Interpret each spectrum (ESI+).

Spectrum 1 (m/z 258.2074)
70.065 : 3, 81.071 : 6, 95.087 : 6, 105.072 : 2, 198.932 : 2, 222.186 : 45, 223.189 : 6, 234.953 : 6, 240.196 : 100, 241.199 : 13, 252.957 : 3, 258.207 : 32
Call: Likely formula C14H27NO3 ([M+H]+, ion C14H28NO3+). Confidence 0.93. Retention time: 3.6 min.
Fragment ions: m/z 81.071 C6H9+; m/z 95.087 C7H11+; m/z 222.186 C14H24NO+ (loss of 2 H2O); m/z 240.196 C14H26NO2+ (loss of H2O); m/z 258.207 C14H28NO3+ (precursor)
Structure candidates for C14H27NO3 [M+H]+, most likely first: CC1NC(CCCCCCCC(=O)O)CCC1O 21%; not listed 79%

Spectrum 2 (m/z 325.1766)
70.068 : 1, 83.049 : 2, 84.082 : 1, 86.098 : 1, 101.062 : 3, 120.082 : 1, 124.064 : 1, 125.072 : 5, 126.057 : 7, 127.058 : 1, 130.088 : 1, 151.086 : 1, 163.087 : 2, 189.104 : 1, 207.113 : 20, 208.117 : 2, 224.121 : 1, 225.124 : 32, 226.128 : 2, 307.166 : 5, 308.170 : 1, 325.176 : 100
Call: Best formula C16H24N2O5 as [M+H]+; not identified further. Retention time: 3.4 min.
Fragment ions: m/z 83.049 C5H7O+; m/z 125.072 C6H9N2O+; m/z 126.057 C6H8NO2+; m/z 151.086 C8H11N2O+; m/z 163.087 C9H11N2O+; m/z 207.113 C11H15N2O2+; m/z 225.124 C11H17N2O3+; m/z 307.166 C16H23N2O4+ (loss of H2O); m/z 325.176 C16H25N2O5+ (precursor)

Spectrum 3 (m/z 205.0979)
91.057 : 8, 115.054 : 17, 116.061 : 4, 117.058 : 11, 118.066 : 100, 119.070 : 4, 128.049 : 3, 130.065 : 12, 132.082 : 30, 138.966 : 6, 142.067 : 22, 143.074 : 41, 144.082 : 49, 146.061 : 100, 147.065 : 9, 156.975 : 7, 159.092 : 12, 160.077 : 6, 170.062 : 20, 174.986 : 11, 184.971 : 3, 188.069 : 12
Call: Putatively Tryptophan (C11H12N2O2, [M+H]+): NC(Cc1c[nH]c2ccccc12)C(=O)O. (Organoheterocyclic compounds > Indoles and derivatives). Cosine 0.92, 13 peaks. Retention time: 2.9 min.
Fragment ions: m/z 115.054 C9H7+ (loss of C2H6N2O2); m/z 117.058 C8H7N+•; m/z 118.066 C8H8N+ from *c1c[nH]c2ccccc12; m/z 130.065 C9H8N+ indolylmethyl (quinolinium); m/z 132.082 C9H10N+ from *Cc1c[nH]c2ccccc12; m/z 142.067 C10H8N+ (loss of CH5NO2); m/z 143.074 C10H9N+•; m/z 144.082 C10H10N+ (loss of CH3NO2); m/z 146.061 C9H8NO+ (loss of C2H5NO); m/z 159.092 C10H11N2+ tryptophan immonium; m/z 170.062 C11H8NO+ (loss of H2O + NH3)

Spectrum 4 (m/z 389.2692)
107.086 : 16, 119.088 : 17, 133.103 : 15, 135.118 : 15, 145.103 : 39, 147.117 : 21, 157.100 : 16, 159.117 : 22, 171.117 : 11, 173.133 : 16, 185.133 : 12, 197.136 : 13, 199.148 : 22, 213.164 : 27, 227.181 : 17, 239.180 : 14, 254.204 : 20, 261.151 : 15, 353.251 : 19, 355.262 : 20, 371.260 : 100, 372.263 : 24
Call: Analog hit: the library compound | CC(C=CC(=O)O)C1CCC2C3C(O)CC4CC(O)CCC4(C)C3CCC12C | [M+H-H2O]+ | delta +15.9949 | +O. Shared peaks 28, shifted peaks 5. Ion formula C24H37O4+. Suggests an extra oxygen (hydroxylated or oxidized form). The link is tentative. Retention time: 5.0 min.
Fragment ions: m/z 107.086 C8H11+; m/z 135.118 C10H15+; m/z 145.103 C11H13+; m/z 147.117 C11H15+; m/z 159.117 C12H15+; m/z 171.117 C13H15+; m/z 173.133 C13H17+; m/z 185.133 C14H17+; m/z 199.148 C15H19+; m/z 213.164 C16H21+; m/z 227.181 C17H23+; m/z 239.180 C18H23+; m/z 254.204 C19H26+•; m/z 261.151 C16H21O3+; m/z 353.251 C24H33O2+ (loss of 2 H2O); m/z 371.260 C24H35O3+ (loss of H2O)

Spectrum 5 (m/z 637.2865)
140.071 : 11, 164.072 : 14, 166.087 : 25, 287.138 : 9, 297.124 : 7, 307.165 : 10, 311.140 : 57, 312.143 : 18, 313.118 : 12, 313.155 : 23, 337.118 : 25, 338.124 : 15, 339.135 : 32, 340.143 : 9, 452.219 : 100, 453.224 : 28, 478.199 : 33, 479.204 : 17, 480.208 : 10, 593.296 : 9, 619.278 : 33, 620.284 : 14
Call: Likely formula C33H40N4O9 ([M+H]+, ion C33H41N4O9+). Confidence 0.94. Retention time: 4.0 min.
Fragment ions: m/z 140.071 C7H10NO2+; m/z 164.072 C9H10NO2+; m/z 166.087 C9H12NO2+; m/z 287.138 C11H19N4O5+; m/z 297.124 C17H17N2O3+; m/z 311.140 C18H19N2O3+; m/z 313.118 C17H17N2O4+; m/z 313.155 C18H21N2O3+; m/z 339.135 C19H19N2O4+; m/z 340.143 C16H22NO7+; m/z 452.219 C25H30N3O5+; m/z 478.199 C26H28N3O6+; m/z 479.204 C23H31N2O9+; m/z 593.296 C32H41N4O7+ (loss of CO2); m/z 619.278 C33H39N4O8+ (loss of H2O)
Structure candidates for C33H40N4O9 [M+H]+, most likely first: CC1=C(CCC(=O)O)C(=Cc2[nH]c(CC3NC(=O)C(C(O)CO)=C3C)c(C)c2CCC(=O)O)N=C1C=C1NC(=O)C(C)=C1CCO (in silico) 6%; Cc1c(C=O)[nH]c(Cc2[nH]c3c(c2C)C(=O)C(C(=O)O)C3c2[nH]c(CC3NC(=O)C(CO)C3C)c(C)c2CCC(=O)O)c1CCO (in silico) 4%; not listed 90%

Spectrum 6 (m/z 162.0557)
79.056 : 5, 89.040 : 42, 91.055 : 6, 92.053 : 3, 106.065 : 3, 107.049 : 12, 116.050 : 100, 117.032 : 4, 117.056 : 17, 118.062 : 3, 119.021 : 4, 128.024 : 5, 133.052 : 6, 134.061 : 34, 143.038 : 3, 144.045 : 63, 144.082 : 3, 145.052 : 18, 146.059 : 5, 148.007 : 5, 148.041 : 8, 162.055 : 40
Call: Ion formula C9H8NO2+; adduct and structure open. Class: Quinolines and derivatives. May be an in-source fragment. Confidence 1.00. Retention time: 3.3 min.
Fragment ions: m/z 79.056 C6H7+ (loss of C3HNO2); m/z 89.040 C7H5+ (loss of C2H3NO2); m/z 91.055 C7H7+ (loss of C2HNO2); m/z 107.049 C7H7O+ (loss of C2HNO); m/z 116.050 C8H6N+ (loss of CH2O2); m/z 134.061 C8H8NO+ (loss of CO); m/z 144.045 C9H6NO+ (loss of H2O); m/z 148.041 C8H6NO2+ (loss of CH2); m/z 162.055 C9H8NO2+ (precursor)

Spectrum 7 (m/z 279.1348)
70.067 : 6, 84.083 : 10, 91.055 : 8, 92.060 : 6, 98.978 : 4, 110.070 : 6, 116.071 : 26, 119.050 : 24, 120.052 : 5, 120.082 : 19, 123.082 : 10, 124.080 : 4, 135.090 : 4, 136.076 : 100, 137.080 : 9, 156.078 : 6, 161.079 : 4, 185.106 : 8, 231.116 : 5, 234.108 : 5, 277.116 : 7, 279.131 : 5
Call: Formula C14H18N2O4, ion [M+H]+. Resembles tyrosyl-proline (NC(Cc1ccc(O)cc1)C(=O)N1CCCC1C(=O)O) but not peak for peak; possibly an isomer. Class: Carboxylic acids and derivatives. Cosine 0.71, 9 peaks. Retention time: 3.0 min.
Fragment ions: m/z 91.055 C7H7+; m/z 116.071 C5H10NO2+; m/z 119.050 C8H7O+; m/z 120.082 C8H10N+; m/z 136.076 C8H10NO+

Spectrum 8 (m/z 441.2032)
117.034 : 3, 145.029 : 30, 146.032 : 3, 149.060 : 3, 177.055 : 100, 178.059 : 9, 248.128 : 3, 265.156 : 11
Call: Neutral formula C24H28N2O6 ([M+H]+); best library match Diferuloyl putrescine, SMILES COc1cc(C=CC(=O)NCCCCNC(=O)C=Cc2ccc(O)c(OC)c2)ccc1O. Regioisomers cannot be ruled out by MS2. Belongs to Benzenoids > Phenols. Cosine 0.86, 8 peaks. Retention time: 4.5 min.
Fragment ions: m/z 117.034 C8H5O+; m/z 145.029 C9H5O2+; m/z 149.060 C9H9O2+ from *C=Cc1ccc(O)c(OC)c1; m/z 177.055 C10H9O3+ feruloyl acylium; m/z 248.128 C14H18NO3+ from *CCCCNC(=O)C=Cc1ccc(O)c(OC)c1; m/z 265.156 C14H21N2O3+ from *NCCCCNC(=O)C=Cc1ccc(O)c(OC)c1

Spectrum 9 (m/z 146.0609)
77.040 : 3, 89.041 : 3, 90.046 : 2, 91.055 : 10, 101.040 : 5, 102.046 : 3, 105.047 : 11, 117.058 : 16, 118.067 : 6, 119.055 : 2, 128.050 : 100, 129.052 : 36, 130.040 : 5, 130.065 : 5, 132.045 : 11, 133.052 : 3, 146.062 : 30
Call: Ion formula C9H8NO+; adduct and structure open. Class: Isoquinolines and derivatives. Confidence 1.00. Retention time: 3.6 min.
Fragment ions: m/z 91.055 C7H7+ (loss of C2HNO); m/z 101.040 C8H5+ (loss of CH3NO); m/z 117.058 C8H7N+•; m/z 118.067 C8H8N+ (loss of CO); m/z 128.050 C9H6N+ (loss of H2O); m/z 132.045 C8H6NO+ (loss of CH2); m/z 146.062 C9H8NO+ (precursor)

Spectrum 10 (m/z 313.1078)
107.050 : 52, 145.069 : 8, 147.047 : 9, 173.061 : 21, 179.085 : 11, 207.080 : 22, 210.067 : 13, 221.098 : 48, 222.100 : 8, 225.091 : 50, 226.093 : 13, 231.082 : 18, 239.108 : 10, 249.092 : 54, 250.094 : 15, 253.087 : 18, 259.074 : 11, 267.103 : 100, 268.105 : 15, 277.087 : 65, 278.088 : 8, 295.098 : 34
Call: Likely formula C18H16O5 ([M+H]+, ion C18H17O5+). Confidence 0.92. Retention time: 4.2 min.
Fragment ions: m/z 107.050 C7H7O+; m/z 173.061 C11H9O2+; m/z 210.067 C14H10O2+•; m/z 221.098 C16H13O+ (loss of C2H4O4); m/z 225.091 C15H13O2+ (loss of C3H4O3); m/z 231.082 C17H11O+ (loss of CH6O4); m/z 239.108 C16H15O2+ (loss of C2H2O3); m/z 249.092 C17H13O2+ (loss of CH2O2 + H2O); m/z 253.087 C16H13O3+ (loss of C2H4O2); m/z 267.103 C17H15O3+ (loss of CH2O2); m/z 277.087 C18H13O3+ (loss of 2 H2O); m/z 295.098 C18H15O4+ (loss of H2O)

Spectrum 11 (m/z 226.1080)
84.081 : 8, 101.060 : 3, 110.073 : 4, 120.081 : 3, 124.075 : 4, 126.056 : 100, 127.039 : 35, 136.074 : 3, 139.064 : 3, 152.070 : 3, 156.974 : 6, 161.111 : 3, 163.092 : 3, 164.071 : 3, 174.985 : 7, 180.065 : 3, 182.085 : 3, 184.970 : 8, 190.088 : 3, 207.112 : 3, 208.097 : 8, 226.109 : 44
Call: Likely formula C11H15NO4 ([M+H]+, ion C11H16NO4+). Confidence 0.92. Retention time: 3.0 min.
Fragment ions: m/z 84.081 C5H10N+; m/z 126.056 C6H8NO2+; m/z 127.039 C6H7O3+ (loss of C5H9NO); m/z 208.097 C11H14NO3+ (loss of H2O); m/z 226.109 C11H16NO4+ (precursor)
Structure candidates for C11H15NO4 [M+H]+, most likely first: 5-(3-hydroxy-2-methyl-4-oxo-1-pyridinyl)pentanoic acid, Cc1c(O)c(=O)ccn1CCCCC(=O)O 22%; not listed 78%

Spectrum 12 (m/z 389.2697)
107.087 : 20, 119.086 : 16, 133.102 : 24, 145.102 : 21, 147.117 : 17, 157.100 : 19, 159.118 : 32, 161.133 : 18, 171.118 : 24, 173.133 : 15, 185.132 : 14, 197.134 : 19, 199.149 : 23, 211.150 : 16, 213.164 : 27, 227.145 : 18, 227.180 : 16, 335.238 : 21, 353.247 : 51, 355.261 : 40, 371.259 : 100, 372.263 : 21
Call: Ion formula C24H37O4+; adduct and structure open. Class: Steroids and steroid derivatives. Confidence 1.00. Retention time: 5.0 min.
Fragment ions: m/z 107.087 C8H11+; m/z 119.086 C9H11+; m/z 133.102 C10H13+; m/z 145.102 C11H13+; m/z 147.117 C11H15+; m/z 159.118 C12H15+; m/z 161.133 C12H17+; m/z 171.118 C13H15+; m/z 173.133 C13H17+; m/z 197.134 C15H17+; m/z 199.149 C15H19+; m/z 211.150 C16H19+; m/z 213.164 C16H21+; m/z 227.145 C16H19O+; m/z 227.180 C17H23+; m/z 335.238 C24H31O+ (loss of 3 H2O); m/z 353.247 C24H33O2+ (loss of 2 H2O); m/z 371.259 C24H35O3+ (loss of H2O)

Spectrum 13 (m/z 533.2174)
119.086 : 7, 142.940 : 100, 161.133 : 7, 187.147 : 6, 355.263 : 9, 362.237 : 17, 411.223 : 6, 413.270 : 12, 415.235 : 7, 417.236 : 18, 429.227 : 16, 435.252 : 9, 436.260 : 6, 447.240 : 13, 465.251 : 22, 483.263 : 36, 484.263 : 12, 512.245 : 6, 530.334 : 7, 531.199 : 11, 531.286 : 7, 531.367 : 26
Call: Unassigned. Retention time: 5.2 min.

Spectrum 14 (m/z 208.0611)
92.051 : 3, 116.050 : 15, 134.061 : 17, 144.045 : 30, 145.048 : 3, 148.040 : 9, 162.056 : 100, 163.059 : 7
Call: Likely formula C10H9NO4 ([M+H]+, ion C10H10NO4+). Confidence 1.00. Retention time: 3.3 min.
Fragment ions: m/z 116.050 C8H6N+ (loss of C2H4O4); m/z 134.061 C8H8NO+ (loss of C2H2O3); m/z 144.045 C9H6NO+ (loss of CH2O2 + H2O); m/z 148.040 C8H6NO2+ (loss of C2H4O2); m/z 162.056 C9H8NO2+ (loss of CH2O2)
Structure candidates for C10H9NO4 [M+H]+, most likely first: 2-(7-hydroxy-2-oxo-1,3-dihydroindol-3-yl)acetic acid, O=C(O)CC1C(=O)Nc2c(O)cccc21 14%; 2-(6-hydroxy-2-oxo-1,3-dihydroindol-3-yl)acetic acid, O=C(O)CC1C(=O)Nc2cc(O)ccc21 5%; 2-(5-hydroxy-2-oxo-1,3-dihydroindol-3-yl)acetic acid, O=C(O)CC1C(=O)Nc2ccc(O)cc21 (in silico) 3%; not listed 78%

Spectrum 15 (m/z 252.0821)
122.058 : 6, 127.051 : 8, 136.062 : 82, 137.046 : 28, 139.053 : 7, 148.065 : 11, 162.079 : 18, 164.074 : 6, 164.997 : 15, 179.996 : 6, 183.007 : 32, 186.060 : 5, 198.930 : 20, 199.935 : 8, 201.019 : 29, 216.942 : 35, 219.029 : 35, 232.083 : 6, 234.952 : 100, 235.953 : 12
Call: No confident match or formula. Retention time: 0.7 min.

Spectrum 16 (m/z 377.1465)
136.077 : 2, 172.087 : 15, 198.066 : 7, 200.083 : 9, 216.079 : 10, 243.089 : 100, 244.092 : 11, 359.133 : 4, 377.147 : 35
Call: Level 3: C17H20N4O6 | [M+H]+ | Riboflavin or isomer | Cc1cc2nc3c(=O)[nH]c(=O)nc-3n(CC(O)C(O)C(O)CO)c2cc1C. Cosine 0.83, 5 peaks. Retention time: 3.5 min.
Fragment ions: m/z 172.087 C10H10N3+; m/z 198.066 C11H8N3O+; m/z 200.083 C11H10N3O+; m/z 377.147 C17H21N4O6+ (precursor)

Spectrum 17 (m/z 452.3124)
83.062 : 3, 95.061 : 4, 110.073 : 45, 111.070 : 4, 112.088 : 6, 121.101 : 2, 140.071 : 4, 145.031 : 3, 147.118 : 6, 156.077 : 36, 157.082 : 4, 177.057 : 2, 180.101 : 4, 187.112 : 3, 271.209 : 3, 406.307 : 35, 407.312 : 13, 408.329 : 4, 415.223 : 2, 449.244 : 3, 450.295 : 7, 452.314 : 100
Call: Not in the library, but it fragments like FA 18:2 amide of histidine offset by +34.0055 = +H2O2. (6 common, 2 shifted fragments) So [M+H]+ of C24H41N3O5. The link is tentative. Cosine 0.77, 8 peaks. Retention time: 4.8 min.
Fragment ions: m/z 95.061 C5H7N2+; m/z 110.073 C5H8N3+; m/z 112.088 C5H10N3+; m/z 156.077 C6H10N3O2+; m/z 406.307 C23H40N3O3+ (loss of CH2O2); m/z 452.314 C24H42N3O5+ (precursor)

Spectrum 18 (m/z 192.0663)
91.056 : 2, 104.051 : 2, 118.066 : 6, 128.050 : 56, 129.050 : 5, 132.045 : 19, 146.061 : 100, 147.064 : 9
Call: Neutral formula C10H9NO3 ([M+H]+); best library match (2-oxo-2,3-dihydro-1H-indol-3-yl)acetic acid, SMILES O=C(O)CC1C(O)=Nc2ccccc21. Alternative with the same formula: 2-oxo-1,2,3,4-tetrahydroquinoline-4-carboxylic acid (O=C1CC(C(=O)O)c2ccccc2N1). Compound class: Organoheterocyclic compounds / Indoles and derivatives. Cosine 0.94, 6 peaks. Retention time: 3.5 min.
Fragment ions: m/z 91.056 C7H7+; m/z 104.051 C7H6N+ (loss of C3H4O3); m/z 118.066 C8H8N+ (loss of C2H2O3); m/z 128.050 C9H6N+ (loss of CH2O2 + H2O); m/z 132.045 C8H6NO+ (loss of C2H4O2); m/z 146.061 C9H8NO+ (loss of CH2O2)

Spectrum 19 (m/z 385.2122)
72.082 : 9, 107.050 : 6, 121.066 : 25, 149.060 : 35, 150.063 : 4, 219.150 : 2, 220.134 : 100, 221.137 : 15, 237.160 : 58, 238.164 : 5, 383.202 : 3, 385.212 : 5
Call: Ion formula C22H29N2O4+; adduct and structure open. Confidence 0.99. Retention time: 4.3 min.
Fragment ions: m/z 72.082 C4H10N+; m/z 107.050 C7H7O+; m/z 121.066 C8H9O+; m/z 149.060 C9H9O2+; m/z 220.134 C13H18NO2+; m/z 237.160 C13H21N2O2+; m/z 385.212 C22H29N2O4+ (precursor)

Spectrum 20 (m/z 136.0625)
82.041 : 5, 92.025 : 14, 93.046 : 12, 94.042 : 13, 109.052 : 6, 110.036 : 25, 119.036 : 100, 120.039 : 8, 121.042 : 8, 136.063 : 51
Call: [M+H]+ of C5H5N5. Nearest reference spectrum Adenine, Nc1ncnc2[nH]cnc12; the fit is partial, so an isomer is as likely. (Imidazopyrimidines). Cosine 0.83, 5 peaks. Retention time: 0.3 min.
Fragment ions: m/z 82.041 C3H4N3+ (loss of C2H2N2); m/z 92.025 C4H2N3+ (loss of CH4N2); m/z 94.042 C4H4N3+ (loss of CH2N2); m/z 109.052 C4H5N4+ (loss of HCN); m/z 119.036 C5H3N4+ (loss of NH3); m/z 136.063 C5H6N5+ (precursor)

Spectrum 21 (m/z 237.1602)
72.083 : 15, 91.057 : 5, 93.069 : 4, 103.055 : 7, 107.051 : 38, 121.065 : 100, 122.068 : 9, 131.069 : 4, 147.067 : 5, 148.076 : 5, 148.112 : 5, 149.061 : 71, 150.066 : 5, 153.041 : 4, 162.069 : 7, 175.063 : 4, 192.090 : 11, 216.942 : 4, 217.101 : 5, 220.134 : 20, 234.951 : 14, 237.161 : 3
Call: Likely formula C13H20N2O2 ([M+H]+, ion C13H21N2O2+). Class: Benzene and substituted derivatives. Confidence 0.98. Retention time: 3.0 min.
Fragment ions: m/z 103.055 C8H7+; m/z 107.051 C7H7O+; m/z 121.065 C8H9O+; m/z 148.076 C9H10NO+ (loss of C4H11NO); m/z 148.112 C10H14N+ (loss of C3H7NO2); m/z 149.061 C9H9O2+ (loss of C4H12N2); m/z 220.134 C13H18NO2+ (loss of NH3); m/z 237.161 C13H21N2O2+ (precursor)
Structure candidates for C13H20N2O2 [M+H]+, most likely first: NCCCCNC(=O)CCc1cccc(O)c1 (in silico) 17%; N-(4-aminobutyl)-3-(2-hydroxyphenyl)propanamide, NCCCCNC(=O)CCc1ccccc1O 5%; not listed 78%

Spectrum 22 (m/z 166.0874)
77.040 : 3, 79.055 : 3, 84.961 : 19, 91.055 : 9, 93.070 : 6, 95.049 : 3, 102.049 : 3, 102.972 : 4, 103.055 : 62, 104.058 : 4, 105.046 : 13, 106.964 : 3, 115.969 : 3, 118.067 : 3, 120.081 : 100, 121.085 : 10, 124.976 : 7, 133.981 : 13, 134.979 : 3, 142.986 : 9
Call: C9H11NO2, seen as [M+H]+; assigned to Phenylalanine, NC(Cc1ccccc1)C(=O)O. Class: Carboxylic acids and derivatives. Confidence 0.91. Retention time: 1.1 min.
Fragment ions: m/z 91.055 C7H7+ benzyl/tropylium; m/z 93.070 C7H9+ from *Cc1ccccc1; m/z 103.055 C8H7+ (loss of CH5NO2); m/z 120.081 C8H10N+ phenylalanine immonium
Structure candidates for C9H11NO2 [M+H]+, most likely first: Phenylalanine, NC(Cc1ccccc1)C(=O)O 91%; not listed 9%

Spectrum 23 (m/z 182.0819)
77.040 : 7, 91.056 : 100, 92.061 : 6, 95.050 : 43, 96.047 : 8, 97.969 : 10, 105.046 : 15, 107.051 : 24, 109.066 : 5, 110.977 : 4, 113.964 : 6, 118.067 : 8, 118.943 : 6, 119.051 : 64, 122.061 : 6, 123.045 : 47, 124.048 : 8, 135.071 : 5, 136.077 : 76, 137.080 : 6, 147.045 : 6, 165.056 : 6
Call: Putatively Tyrosine (C9H11NO3, [M+H]+): NC(Cc1ccc(O)cc1)C(=O)O A positional isomer or stereoisomer could give the same spectrum. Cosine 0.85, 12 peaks. Retention time: 0.4 min.
Fragment ions: m/z 91.056 C7H7+ benzyl/tropylium; m/z 95.050 C6H7O+ from *c1ccc(O)cc1; m/z 107.051 C7H7O+ hydroxybenzyl; m/z 109.066 C7H9O+ from *Cc1ccc(O)cc1; m/z 119.051 C8H7O+ (loss of CH5NO2); m/z 123.045 C7H7O2+ (loss of C2H5NO); m/z 136.077 C8H10NO+ tyrosine immonium; m/z 147.045 C9H7O2+ (loss of H2O + NH3); m/z 165.056 C9H9O3+ (loss of NH3)

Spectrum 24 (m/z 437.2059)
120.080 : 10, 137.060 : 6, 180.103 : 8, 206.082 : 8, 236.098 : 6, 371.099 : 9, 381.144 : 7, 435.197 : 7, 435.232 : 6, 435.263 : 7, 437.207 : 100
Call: No confident match or formula. Retention time: 4.2 min.

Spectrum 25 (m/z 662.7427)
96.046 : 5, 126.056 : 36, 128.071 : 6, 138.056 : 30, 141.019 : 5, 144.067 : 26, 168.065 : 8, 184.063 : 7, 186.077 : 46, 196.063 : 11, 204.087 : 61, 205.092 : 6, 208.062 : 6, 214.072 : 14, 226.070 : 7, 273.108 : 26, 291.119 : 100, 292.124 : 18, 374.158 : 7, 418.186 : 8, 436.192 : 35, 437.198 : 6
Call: No confident match or formula. Retention time: 3.0 min.

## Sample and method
Source: Mus musculus
Instrument: maXis
Study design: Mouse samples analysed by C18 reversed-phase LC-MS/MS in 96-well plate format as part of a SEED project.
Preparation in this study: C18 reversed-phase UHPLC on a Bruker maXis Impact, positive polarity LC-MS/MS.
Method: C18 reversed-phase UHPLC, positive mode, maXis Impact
Title: SEED - select analysis files
